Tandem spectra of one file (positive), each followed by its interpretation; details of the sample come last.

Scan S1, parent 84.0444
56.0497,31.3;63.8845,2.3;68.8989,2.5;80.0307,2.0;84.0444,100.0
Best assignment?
The ion is C4H6NO+. Possibly formed in the source. Confidence 0.98. Retention time: 562 s.
Fragment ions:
  56.0497 C3H6N+ (CO lost)
  84.0444 C4H6NO+ (precursor)

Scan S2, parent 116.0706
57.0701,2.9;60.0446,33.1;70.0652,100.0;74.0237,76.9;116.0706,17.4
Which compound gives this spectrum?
The ion is C5H10NO2+. Class: Carboxylic acids and derivatives. Possibly formed in the source. Confidence 1.00. Retention time: 563 s.
Fragment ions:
  60.0446 C2H6NO+ (C3H4O lost)
  70.0652 C4H8N+ (CH2O2 lost)
  74.0237 C2H4NO2+ (C3H6 lost)
  116.0706 C5H10NO2+ (precursor)

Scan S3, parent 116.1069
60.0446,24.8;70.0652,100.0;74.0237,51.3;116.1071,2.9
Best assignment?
The ion is C6H14NO+. Confidence 0.99. Retention time: 563 s.
Fragment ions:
  60.0446 C2H6NO+ (C4H8 lost)
  70.0652 C4H8N+ (C2H6O lost)
  116.1071 C6H14NO+ (precursor)

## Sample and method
Source: Komagataella phaffii
MS platform: Q Exactive HF
Study design: Untargeted HILIC LC-MS/MS metabolomics of the yeast Komagataella phaffii, acquired in positive ion mode on a Q Exactive HF. The dataset holds a single run and supports no comparison between groups.
Method: HILIC BEH Amide, positive mode, Q Exactive HF, ddMS2
Data set: Komagataella phaffii metabolites BEH Amide 10mM HCOONH4 17min
Accession: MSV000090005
